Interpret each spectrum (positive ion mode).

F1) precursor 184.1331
[184.1331, 100] [precursor],[166.1231, 20] [C10H16NO+ (H2O lost)],[84.0445, 14] [C4H6NO+],[56.0499, 9] [C3H6N+],[81.0701, 9] [C6H9+],[148.1117, 6] [C10H14N+ (2 H2O lost)],[138.1273, 6] [C9H16N+ (CH2O2 lost)],[84.0809, 6] [C5H10N+],[79.0546, 5] [C6H7+],[167.1066, 5] [C10H15O2+ (NH3 lost)],[105.0695, 5] [C8H9+ (C2H9NO2 lost)],[82.0652, 5] [C5H8N+],[83.0858, 5] [C6H11+],[55.0182, 3] [C3H3O+]
Call: Composition C10H18NO2+; not identified further. Eluted at 1.7 min.

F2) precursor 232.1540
[118.0498, 100] [C4H8NO3+],[72.0446, 29] [C3H6NO+],[190.0315, 6],[186.1489, 6] [C10H20NO2+ (CH2O2 lost)],[232.1558, 5] [precursor],[196.1334, 3],[84.0810, 3]
Call: Composition C11H22NO4+; not identified further. Eluted at 1.9 min.

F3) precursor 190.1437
[130.1226, 100] [C7H16NO+ (C2H4O2 lost)],[112.1120, 78] [C7H14N+ (C2H6O3 lost)],[172.1331, 42] [C9H18NO2+ (H2O lost)],[95.0855, 37] [C7H11+ (C2H9NO3 lost)],[88.0393, 29] [C3H6NO2+],[190.1436, 20] [precursor],[126.1276, 14] [C8H16N+ (CH2O2 + H2O lost)],[137.0960, 11] [C9H13O+ (2 H2O + NH3 lost)],[154.1225, 10] [C9H16NO+ (2 H2O lost)],[109.1012, 9] [C8H13+ (CH7NO3 lost)],[155.1065, 5] [C9H15O2+ (H2O + NH3 lost)],[93.0698, 5] [C7H9+ (C2H11NO3 lost)],[67.0545, 4] [C5H7+],[70.0654, 4] [C4H8N+],[119.0854, 4] [C9H11+ (H9NO3 lost)],[69.0702, 4],[113.0959, 4]
Call: Composition C9H20NO3+; not identified further. Class: Carboxylic acids and derivatives. Eluted at 1.9 min.

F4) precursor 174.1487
[156.1382, 100] [C9H18NO+ (H2O lost)],[174.1487, 50] [precursor],[62.0604, 20] [C2H8NO+],[146.0600, 16],[95.0858, 11] [C7H11+ (C2H9NO2 lost)],[157.1417, 9],[72.0446, 7] [C3H6NO+],[128.1432, 5] [C8H18N+ (CH2O2 lost)],[86.0599, 4] [C4H8NO+ (C5H12O lost)],[69.0703, 4] [C5H9+],[67.0546, 4],[55.0546, 3],[100.0757, 3],[85.0841, 3]
Call: Ion C9H20NO2+, likely [M+H]+ of C9H19NO2; structure open. Eluted at 1.3 min.

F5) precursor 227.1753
[129.1021, 100] [C6H13N2O+ (C6H10O lost)],[86.0964, 68] [C5H12N+],[84.0809, 40] [C5H10N+],[184.1335, 32] [C10H18NO2+ (C2H5N lost)],[227.1770, 13] [precursor],[90.9767, 12],[70.0655, 11] [C4H8N+],[128.0705, 9] [C6H10NO2+ (C6H13N lost)],[71.0859, 8] [C5H11+],[209.1654, 6] [C12H21N2O+ (H2O lost)],[184.9850, 5],[99.0807, 5] [C6H11O+],[182.0824, 5],[100.0760, 5] [C5H10NO+],[101.1410, 5],[101.1006, 4]
Call: Composition C12H23N2O2+; not identified further. Eluted at 1.5 min.

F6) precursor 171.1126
[171.1126, 100] [precursor],[128.1068, 43] [C7H14NO+ (HNCO lost)],[110.0964, 19] [C7H12N+ (CH3NO2 lost)],[72.0447, 14] [C3H6NO+ (C5H9NO lost)],[93.0700, 10] [C7H9+ (CH6N2O2 lost)],[57.0704, 10] [C4H9+],[85.0647, 6] [C5H9O+ (C3H6N2O lost)],[84.0808, 6] [C5H10N+ (C3H5NO2 lost)],[89.0709, 6] [C3H9N2O+ (C5H6O lost)],[55.0546, 5] [C4H7+],[154.0861, 5] [C8H12NO2+ (NH3 lost)],[69.0700, 4] [C5H9+],[86.0600, 4] [C4H8NO+ (C4H7NO lost)],[83.0854, 4] [C6H11+ (C2H4N2O2 lost)],[67.0545, 4] [C5H7+],[100.1118, 3] [C6H14N+ (C2HNO2 lost)],[91.0545, 3] [C7H7+ (CH8N2O2 lost)],[68.0498, 3] [C4H6N+]
Call: Composition C8H15N2O2+; not identified further. Eluted at 1.3 min.

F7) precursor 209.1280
[209.1281, 100] [precursor],[163.1224, 29] [C10H15N2+ (CH2O2 lost)],[191.1274, 19],[84.0809, 15] [C5H10N+],[149.1076, 9] [C9H13N2+ (C2H4O2 lost)],[67.0546, 8] [C5H7+],[203.9390, 7],[72.0812, 5] [C4H10N+],[95.0855, 5] [C7H11+],[129.1029, 4] [C6H13N2O+ (C5H4O lost)],[123.0918, 4] [C7H11N2+ (C4H6O2 lost)],[70.0655, 4] [C4H8N+],[87.0301, 4],[56.0501, 3] [C3H6N+]
Call: Composition C11H17N2O2+; not identified further. Eluted at 1.9 min.

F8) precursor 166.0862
[121.0646, 100] [C8H9O+ (CH3NO lost)],[120.0807, 47] [C8H10N+ (CH2O2 lost)],[138.0552, 20] [C7H8NO2+ (C2H4 lost)],[67.0545, 9] [C5H7+ (C4H5NO2 lost)],[110.0712, 8],[166.0862, 8] [precursor],[93.0697, 7] [C7H9+ (C2H3NO2 lost)],[142.9666, 6],[138.0911, 6] [C8H12NO+ (CO lost)],[95.0490, 5] [C6H7O+ (C3H5NO lost)],[84.0810, 5] [C5H10N+ (C4H2O2 lost)],[74.0239, 4]
Call: Composition C9H12NO2+; not identified further. Eluted at 1.3 min.
Ranked candidates for C9H11NO2 [M+H]+: N-Formyltyramine, O=CNCCc1ccc(O)cc1 0.06; Phenylalanine, NC(Cc1ccccc1)C(=O)O 0.04; other 0.90

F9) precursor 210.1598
[95.0604, 100] [C5H7N2+],[112.0868, 55] [C5H10N3+ (C6H10O lost)],[210.1610, 53] [precursor],[192.1494, 13] [C11H18N3+ (H2O lost)],[84.0807, 8] [C5H10N+],[71.0857, 6] [C5H11+],[186.9656, 5],[114.0663, 4] [C4H8N3O+ (C7H12 lost)],[173.0645, 4],[90.0063, 3],[192.1286, 3]
Call: Ion C11H20N3O+, likely [M+H]+ of C11H19N3O; structure open. Class: Fatty Acyls. Eluted at 1.7 min.

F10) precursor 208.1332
[208.1331, 100] [precursor],[190.1226, 93] [C12H16NO+ (H2O lost)],[162.1276, 18] [C11H16N+ (CH2O2 lost)],[149.0594, 8] [C9H9O2+ (C3H9N lost)],[172.1124, 6] [C12H14N+ (2 H2O lost)],[106.0651, 5] [C7H8N+],[93.0574, 3],[84.0808, 3],[184.9694, 3]
Call: Composition C12H18NO2+; not identified further. Eluted at 1.5 min.

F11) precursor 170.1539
[170.1538, 100] [precursor],[99.0804, 41] [C6H11O+ (C4H9N lost)],[71.0858, 15] [C5H11+ (C5H9NO lost)],[128.1067, 14] [C7H14NO+ (C3H6 lost)],[72.0811, 12] [C4H10N+ (C6H10O lost)],[84.0809, 7] [C5H10N+ (C5H10O lost)],[112.1119, 6] [C7H14N+ (C3H6O lost)],[152.1064, 5],[116.1068, 4] [C6H14NO+ (C4H6 lost)],[67.0543, 4] [C5H7+],[55.0547, 3] [C4H7+],[110.0711, 3],[101.9621, 3],[126.9056, 3],[117.8663, 3],[76.0297, 3],[118.0350, 3]
Call: Composition C10H20NO+; not identified further. Eluted at 1.7 min.

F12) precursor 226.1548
[226.1553, 100] [precursor],[114.0662, 20] [C4H8N3O+],[182.1287, 12] [C9H16N3O+ (C2H4O lost)],[84.0810, 5] [C5H10N+],[209.1285, 5] [C11H17N2O2+ (NH3 lost)],[85.0385, 3],[101.0195, 2],[158.8576, 2],[83.9495, 2]
Call: Ion C11H20N3O2+, likely [M+H]+ of C11H19N3O2; structure open. Eluted at 1.3 min.

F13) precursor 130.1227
[84.0808, 100] [C5H10N+ (C2H6O lost)],[97.0076, 41],[74.0966, 32] [C4H12N+ (C3H4O lost)],[95.0854, 28] [C7H11+ (H2O + NH3 lost)],[57.0703, 28] [C4H9+ (C3H7NO lost)],[130.1224, 24] [precursor],[125.9610, 14],[120.0235, 11],[107.9502, 11],[69.0703, 11] [C5H9+ (C2H7NO lost)],[84.0444, 10],[67.0546, 8] [C5H7+ (C2H9NO lost)],[71.9295, 7],[56.0499, 6] [C3H6N+ (C4H10O lost)],[89.9399, 6],[71.0495, 6] [C4H7O+ (C3H9N lost)],[78.9972, 6],[55.0547, 4]
Call: Composition C7H16NO+; not identified further. Eluted at 1.6 min.

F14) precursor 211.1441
[211.1441, 100] [precursor],[126.0913, 64] [C7H12NO+ (C4H7NO lost)],[193.1339, 28] [C11H17N2O+ (H2O lost)],[151.1238, 10] [C9H15N2+ (C2H4O2 lost)],[98.0600, 8] [C5H8NO+],[96.0637, 5],[95.0606, 4] [C5H7N2+],[70.0653, 4] [C4H8N+],[165.1386, 4] [C10H17N2+ (CH2O2 lost)],[81.0337, 3] [C5H5O+],[113.0903, 3],[112.0871, 3],[83.0857, 2]
Call: Ion C11H19N2O2+, likely [M+H]+ of C11H18N2O2; structure open. Class: Pyrrolidines. Eluted at 1.8 min.
Ranked candidates for C11H18N2O2 [M+H]+: 1-[3-(2-oxopyrrolidin-1-yl)propyl]pyrrolidin-2-one, O=C1CCCN1CCCN1CCCC1=O 0.43; 2-methyl-N-[3-(2-oxopyrrolidin-1-yl)propyl]prop-2-enamide, C=C(C)C(=O)NCCCN1CCCC1=O 0.04; other 0.53

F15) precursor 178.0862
[160.0756, 100] [C10H10NO+ (H2O lost)],[132.0807, 33] [C9H10N+ (CH2O2 lost)],[132.0443, 17] [C8H6NO+ (C2H6O lost)],[178.0862, 15] [precursor],[119.0491, 8] [C8H7O+ (C2H5NO lost)],[118.0651, 7] [C8H8N+ (C2H4O2 lost)],[161.0790, 4],[142.0652, 4]
Call: Ion C10H12NO2+, likely [M+H]+ of C10H11NO2; structure open. Eluted at 1.8 min.
Ranked candidates for C10H11NO2 [M+H]+: 3-(2-hydroxyethyl)-1,3-dihydroindol-2-one, O=C1Nc2ccccc2C1CCO 0.06; 3-hydroxy-1,3,4,5-tetrahydro-1-benzazepin-2-one, O=C1Nc2ccccc2CCC1O 0.06; 3a-Hydroxyfuroindoline, OC12CCOC1Nc1ccccc12 0.04; CC1c2ccccc2NC(=O)C1O (in silico) 0.03; other 0.81

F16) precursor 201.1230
[201.1230, 100] [precursor],[141.0908, 93] [C8H13O2+ (CH4N2O lost)],[61.0400, 42],[140.1067, 32] [C8H14NO+ (CH3NO2 lost)],[95.0855, 21] [C7H11+],[81.0698, 17] [C6H9+],[71.0128, 13] [C3H3O2+],[85.0396, 11] [C3H5N2O+],[84.0806, 8] [C5H10N+],[123.0804, 7] [C8H11O+ (CH6N2O2 lost)],[112.1117, 6] [C7H14N+ (C2H3NO3 lost)],[69.0701, 6] [C5H9+],[70.0291, 5] [C3H4NO+],[55.0547, 5] [C4H7+],[72.0811, 4] [C4H10N+],[99.0442, 4] [C5H7O2+],[99.0803, 4] [C6H11O+],[155.9745, 4]
Call: Composition C9H17N2O3+; not identified further. Eluted at 1.3 min.

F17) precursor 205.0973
[160.0756, 100] [C10H10NO+ (CH3NO lost)],[187.0866, 26] [C11H11N2O+ (H2O lost)],[132.0805, 15] [C9H10N+ (C2H3NO2 lost)],[177.1023, 15] [C10H13N2O+ (CO lost)],[84.0807, 11] [C5H10N+],[112.0394, 6] [C5H6NO2+ (C6H7N lost)],[84.0446, 6] [C4H6NO+],[159.0914, 5] [C10H11N2+ (CH2O2 lost)],[130.0862, 5],[74.9468, 4]
Call: Ion C11H13N2O2+, likely [M+H]+ of C11H12N2O2; structure open. Eluted at 1.7 min.

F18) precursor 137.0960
[95.0855, 100] [C7H11+ (C2H2O lost)],[67.0546, 75] [C5H7+ (C4H6O lost)],[93.0700, 68] [C7H9+ (C2H4O lost)],[137.0964, 67] [precursor],[121.0647, 38] [C8H9O+ (CH4 lost)],[109.1011, 37] [C8H13+ (CO lost)],[91.0543, 34] [C7H7+ (C2H6O lost)],[81.0700, 33] [C6H9+ (C3H4O lost)],[92.0577, 30],[119.0855, 27] [C9H11+ (H2O lost)],[69.0337, 24] [C4H5O+ (C5H8 lost)],[117.1041, 22],[56.9653, 14],[95.0491, 13] [C6H7O+ (C3H6 lost)],[128.9507, 12],[79.0545, 11] [C6H7+ (C3H6O lost)],[81.0336, 9] [C5H5O+ (C4H8 lost)],[114.9709, 9]
Call: Composition C9H13O+; not identified further. Eluted at 1.7 min.

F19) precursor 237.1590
[72.0810, 100] [C4H10N+],[121.0648, 64] [C8H9O+],[138.0913, 39] [C8H12NO+ (C5H9NO lost)],[237.1597, 31] [precursor],[84.0809, 27] [C5H10N+],[55.0546, 12] [C4H7+],[129.1016, 6] [C6H13N2O+],[135.1176, 5] [C10H15+],[86.0968, 5] [C5H12N+],[70.0653, 5] [C4H8N+],[166.9075, 4],[175.1188, 4],[95.0855, 4] [C7H11+],[162.8176, 4],[79.0543, 4],[83.0857, 3]
Call: Ion C13H21N2O2+, likely [M+H]+ of C13H20N2O2; structure open. Class: Carboxylic acids and derivatives. Eluted at 1.5 min.
Ranked candidates for C13H20N2O2 [M+H]+: 2-amino-N-[2-(4-hydroxyphenyl)ethyl]-3-methylbutanamide, CC(C)C(N)C(=O)NCCc1ccc(O)cc1 (in silico) 0.20; other 0.80

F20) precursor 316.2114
[102.0914, 100] [C5H12NO+],[316.2115, 35] [precursor],[123.1169, 20] [C9H15+],[84.0809, 13] [C5H10N+],[129.1020, 8],[81.0701, 6] [C6H9+],[72.0812, 5] [C4H10N+],[86.0966, 4] [C5H12N+],[128.1070, 4] [C7H14NO+],[281.1861, 4],[62.0604, 4],[115.0391, 4]
Call: Ion C16H30NO5+, likely [M+H]+ of C16H29NO5; structure open. Class: Fatty Acyls. Eluted at 1.9 min.
Ranked candidates for C16H29NO5 [M+H]+: COC(=O)CCC(=O)OCCN1C(C)(C)CC(O)CC1(C)C 0.10; CC1(C)CC(OC(=O)CCCC(=O)O)CC(C)(C)N1CCO (in silico) 0.04; COC(=O)CCC(=O)OC1CC(C)(C)N(CCO)C(C)(C)C1 (in silico) 0.04; other 0.82

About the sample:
Source given for the study: environmental samples
Mass spectrometer: Q Exactive
Method: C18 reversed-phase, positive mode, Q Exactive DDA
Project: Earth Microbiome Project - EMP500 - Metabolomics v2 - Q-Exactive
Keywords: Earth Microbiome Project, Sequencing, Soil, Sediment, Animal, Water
